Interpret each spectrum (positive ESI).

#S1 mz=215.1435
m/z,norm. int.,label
215.1436,100.0,C15H19O+ (precursor)
187.1485,29.7,C14H19+
95.0493,27.0,C6H7O+
145.1014,14.9,C11H13+
173.1327,12.1,C13H17+
173.0965,9.9,C12H13O+
172.1250,7.7,C13H16+•
133.1014,7.4,C10H13+
197.1326,6.6,C15H17+
119.0858,5.1,C9H11+
159.0807,5.1,C11H11O+
131.0858,5.1,C10H11+
171.1172,4.9,C13H15+
182.1094,4.2,C14H14+•
157.1013,4.0,C12H13+
159.1173,4.0,C12H15+
200.1202,3.1,C14H16O+•
121.1015,2.8,C9H13+
187.1135,2.0,
155.0857,1.7,C12H11+
81.0701,1.6,C6H9+
169.1013,1.3,C13H13+
158.1095,1.3,
105.0698,1.3,C8H9+
143.0860,1.1,
129.0707,1.0,
145.0650,0.8,
123.0803,0.8,
186.1046,0.8,
95.0858,0.8,
109.0648,0.8,
93.0701,0.7,
91.0544,0.7,
167.0856,0.7,
147.0806,0.7,
117.0698,0.7,
-> Ion formula C15H19O+; adduct and structure open. Likely class: Prenol lipids. Confidence 1.00. Retention 591 s.

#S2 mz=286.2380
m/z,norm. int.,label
254.2118,100.0,C15H28NO2+
268.3003,65.4,
208.2063,16.4,C14H26N+
191.1797,12.8,C14H23+
95.0857,11.2,C7H11+
135.1170,10.9,C10H15+
236.2012,9.9,C15H26NO+
109.1015,9.6,C8H13+
121.1014,8.5,C9H13+
81.0701,8.2,C6H9+
209.1904,7.6,C14H25O+
83.0858,6.8,C6H11+
97.1013,5.4,C7H13+
251.2010,5.3,C16H27O2+
152.1435,5.2,C10H18N+
107.0857,4.4,C8H11+
138.1279,4.1,C9H16N+
286.2415,4.0,C16H32NO3+ (precursor)
111.1169,3.6,
149.1326,3.6,
201.1638,3.5,
93.0701,3.5,
226.2163,3.3,
123.1170,2.9,
218.1906,2.7,
85.1012,2.4,
269.2102,2.3,
166.1590,2.2,
111.0807,2.2,
97.0650,2.2,
124.1123,2.2,
237.1849,2.1,
-> Likely formula C16H31NO3 ([M+H]+, ion C16H32NO3+). Confidence 0.97. Retention 592 s.

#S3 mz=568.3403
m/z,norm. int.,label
184.0736,100.0,C5H15NO4P+
104.1071,77.1,C5H14NO+
86.0966,21.1,C5H12N+
568.3411,12.4,C30H51NO7P+ (precursor)
125.0000,8.2,C2H6O4P+
550.3298,6.0,C30H49NO6P+
-> Lipid: LPC 22:6 (C30H50NO7P, [M+H]+). The chain is known only by its carbons and double bonds. Retention 593 s.

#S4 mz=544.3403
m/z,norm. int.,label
184.0737,100.0,C5H15NO4P+
104.1071,60.6,C5H14NO+
86.0967,17.1,C5H12N+
544.3364,11.2,C28H51NO7P+ (precursor)
125.0003,8.1,C2H6O4P+
255.2316,7.4,C16H31O2+
93.0702,6.1,C7H9+
215.1274,5.8,C11H19O4+
149.0968,5.0,C10H13O+
131.0857,4.9,C10H11+
119.0857,4.9,C9H11+
107.0858,4.8,C8H11+
526.3295,4.5,C28H49NO6P+
145.1023,4.4,C11H13+
105.0701,4.2,C8H9+
147.0805,4.2,C10H11O+
81.0701,4.1,C6H9+
109.0650,4.1,C7H9O+
133.1012,4.0,
95.0492,3.9,
157.1016,3.9,
95.0858,3.6,
109.1013,3.6,
79.0545,3.5,
121.0651,3.3,
121.1013,3.3,
135.0804,3.1,
123.0805,3.0,
91.0545,2.9,
171.1167,2.9,
159.1171,2.9,
99.0443,2.7,
133.0647,2.7,
117.0703,2.6,
181.0858,2.6,
97.0649,2.4,
-> LPC 20:4, C28H50NO7P, [M+H]+; lysophosphatidylcholine by its class-specific fragments. Double-bond position and branching are not determined. Retention 594 s.

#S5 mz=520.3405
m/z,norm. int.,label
184.0736,100.0,C5H15NO4P+
104.1072,68.0,C5H14NO+
86.0966,18.3,C5H12N+
520.3455,14.3,C26H51NO7P+ (precursor)
236.1499,7.6,
502.3304,7.2,C26H49NO6P+
125.0000,6.7,C2H6O4P+
95.0856,4.7,C7H11+
81.0700,3.8,
93.0700,3.7,
121.1015,3.2,
107.0857,3.1,
79.0545,2.8,
91.0543,2.8,
133.1013,2.7,
145.1016,2.5,
119.0857,2.4,
131.0856,2.3,
109.1014,2.1,
95.0492,2.0,
-> Fragments are those of a lysophosphatidylcholine. Mass fits LPC 18:2, C26H50NO7P, as [M+H]+. The chain is known only by its carbons and double bonds. Retention 594 s.

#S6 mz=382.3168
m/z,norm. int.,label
89.0599,100.0,C4H9O2+
133.0861,53.8,C6H13O3+
365.2903,33.1,C19H41O6+
239.1493,21.0,C10H23O6+
85.1014,19.5,C6H13+
177.1124,9.3,C8H17O4+
215.2009,7.1,
151.0967,3.9,
259.2271,3.1,
195.1230,3.1,
127.1483,2.5,
171.1745,2.4,
117.0911,2.4,
-> Likely formula C19H40O6 ([M+NH4]+, ion C19H44NO6+). Likely class: Organooxygen compounds. Confidence 1.00. Retention 594 s.
Ranked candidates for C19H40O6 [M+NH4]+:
- 3,6,9,12,15-Pentaoxatetracosan-1-ol, CCCCCCCCCOCCOCCOCCOCCOCCO, p=30%
- CC(C)CCCCCCOCCOCCOCCOCCOCCO, p=5%
- CCCCCC(C)CCOCCOCCOCCOCCOCCO, p=3%
- other, p=62%

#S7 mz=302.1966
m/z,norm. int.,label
253.1438,100.0,C14H21O4+
225.1487,58.7,C13H21O3+
167.1069,54.7,C10H15O2+
267.1596,52.3,C15H23O4+
211.1331,42.0,C12H19O3+
169.0862,37.6,C9H13O3+
226.2167,32.3,
179.1433,20.6,C12H19O+
197.1538,20.5,C12H21O2+
207.1382,17.2,C13H19O2+
151.0757,14.1,C9H11O2+
111.0805,13.6,C7H11O+
141.0912,11.5,C8H13O2+
285.1706,9.7,C15H25O5+
139.0752,8.3,C8H11O2+
165.1276,7.6,C11H17O+
109.0650,7.5,C7H9O+
95.0857,5.3,C7H11+
97.0651,4.7,C6H9O+
137.1327,4.7,C10H17+
123.0806,4.6,C8H11O+
163.1479,4.6,C12H19+
235.1698,4.2,
207.1741,3.8,
121.1012,3.6,
109.1013,3.5,
183.1017,3.4,
81.0701,3.2,
107.0854,3.2,
137.0961,3.1,
119.0856,3.0,
241.2360,3.0,
239.1647,2.9,
267.1938,2.7,
93.0700,2.6,
161.1324,2.6,
-> Ion formula C15H28NO5+; adduct and structure open. Confidence 1.00. Retention 595 s.

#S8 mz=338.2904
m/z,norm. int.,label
89.0599,100.0,
321.2642,48.5,C17H37O5+
195.1229,47.7,C8H19O5+
133.0861,44.6,
85.1014,16.2,C6H13+
177.1124,10.4,
151.0967,7.3,C6H15O4+
107.0704,5.4,C4H11O3+
215.2007,4.5,
-> Likely formula C17H36O5 ([M+NH4]+, ion C17H40NO5+). Likely class: Organooxygen compounds. Confidence 1.00. Retention 596 s.
Ranked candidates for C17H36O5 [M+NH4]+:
- 2-[2-[2-(2-nonoxyethoxy)ethoxy]ethoxy]ethanol, CCCCCCCCCOCCOCCOCCOCCO, p=34%
- 2-[2-[2-[2-(7-methyloctoxy)ethoxy]ethoxy]ethoxy]ethanol, CC(C)CCCCCCOCCOCCOCCOCCO, p=6%
- other, p=60%

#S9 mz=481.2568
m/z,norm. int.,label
309.2430,100.0,C19H33O3+
95.0857,18.4,C7H11+
81.0702,17.3,C6H9+
155.0106,16.9,C3H8O5P+
109.1014,10.2,C8H13+
98.9844,9.4,H4O4P+
93.0701,7.5,C7H9+
445.2357,6.8,C22H38O7P+
135.1170,6.2,C10H15+
107.0857,6.2,C8H11+
121.1014,5.8,C9H13+
133.1014,5.2,C10H13+
79.0545,5.0,C6H7+
235.2060,5.0,C16H27O+
217.1956,4.7,C16H25+
123.1170,4.6,C9H15+
83.0858,4.2,C6H11+
147.1172,4.1,C11H15+
119.0859,4.0,C9H11+
105.0701,4.0,C8H9+
104.1071,4.0,
91.0544,3.9,
173.0214,3.6,
97.1014,2.8,
149.1330,2.3,
229.0474,2.2,
97.0647,2.2,
161.1328,2.1,
-> Lipid LPG 16:2 (C22H41O9P, [M+H]+); chains and positions are not fixed. Confidence 0.91. Retention 597 s.

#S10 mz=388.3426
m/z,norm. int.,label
132.1021,100.0,C6H14NO2+
283.2636,81.8,C18H35O2+
388.3430,78.1,C22H46NO4+ (precursor)
114.0915,12.7,C6H12NO+
141.0912,9.3,C8H13O2+
88.0759,7.0,C4H10NO+
95.0857,3.7,
150.1126,3.1,
109.1012,2.9,
81.0703,2.5,
169.1228,2.3,
119.0860,2.1,
109.0652,2.1,
99.0444,2.0,
-> Likely formula C22H45NO4 ([M+H]+, ion C22H46NO4+). Confidence 0.98. Retention 597 s.
Ranked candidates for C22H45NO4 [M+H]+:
- 2-[bis(2-hydroxyethyl)amino]ethyl hexadecanoate, CCCCCCCCCCCCCCCC(=O)OCCN(CCO)CCO, p=43%
- other, p=57%

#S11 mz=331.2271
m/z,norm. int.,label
331.2274,100.0,C21H31O3+ (precursor)
91.0544,65.1,C7H7+
299.2010,53.2,C20H27O2+
81.0701,45.1,C6H9+
107.0493,45.0,C7H7O+
133.1013,39.7,C10H13+
119.0857,39.6,C9H11+
109.1012,39.4,C8H13+
143.0857,36.2,C11H11+
243.1385,35.4,C16H19O2+
145.1015,34.8,C11H13+
93.0701,34.5,C7H9+
95.0857,33.6,C7H11+
131.0860,31.4,C10H11+
107.0857,30.4,C8H11+
161.0965,28.5,C11H13O+
79.0546,27.7,C6H7+
105.0700,27.2,C8H9+
121.1011,27.0,C9H13+
313.1801,26.8,
271.1693,26.4,C18H23O2+
109.0650,25.8,C7H9O+
147.0808,24.5,C10H11O+
129.0701,24.3,C10H9+
197.1325,22.4,C15H17+
97.0649,22.0,C6H9O+
189.0914,21.9,C12H13O2+
313.2165,21.9,C21H29O2+
135.0804,21.8,C9H11O+
157.1015,21.3,C12H13+
183.1173,21.3,C14H15+
159.1170,21.0,C12H15+
169.1016,20.2,C13H13+
117.0701,19.7,C9H9+
95.0493,19.3,C6H7O+
151.1120,19.2,C10H15O+
-> Ion formula C21H31O3+; adduct and structure open. Confidence 1.00. Retention 598 s.

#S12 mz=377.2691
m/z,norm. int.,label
377.2701,100.0,C23H37O4+ (precursor)
285.2217,84.3,C20H29O+
267.2112,64.0,C20H27+
93.0701,39.8,C7H9+
201.1641,39.4,C15H21+
119.0858,36.3,C9H11+
145.1014,35.8,C11H13+
133.1014,35.1,C10H13+
131.0857,34.9,C10H11+
173.1327,33.0,C13H17+
81.0702,32.3,C6H9+
121.1012,29.6,C9H13+
95.0857,28.8,C7H11+
159.1172,28.5,C12H15+
187.1485,27.4,C14H19+
109.1014,26.5,C8H13+
107.0857,25.7,C8H11+
135.1169,24.6,C10H15+
161.1330,24.0,C12H17+
91.0544,23.9,C7H7+
105.0700,22.5,C8H9+
171.1174,22.3,C13H15+
147.1172,21.2,C11H15+
79.0546,20.3,C6H7+
197.1328,20.2,C15H17+
175.1483,20.1,C13H19+
185.1331,20.0,C14H17+
117.0700,19.9,C9H9+
149.0965,18.2,C10H13O+
183.1172,17.4,C14H15+
177.0548,17.2,C10H9O3+
157.1014,16.8,C12H13+
109.0650,16.3,C7H9O+
211.1485,14.9,
161.0963,14.4,C11H13O+
129.0700,13.9,C10H9+
-> Ion formula C23H37O4+; adduct and structure open. Confidence 1.00. Retention 598 s.

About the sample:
Source given for the study: Ocean Environmental Samples
MS platform: Q Exactive
Method: Q Exactive
Title: 220420 EcoHABMBARI0421 EnvMetabOrbi
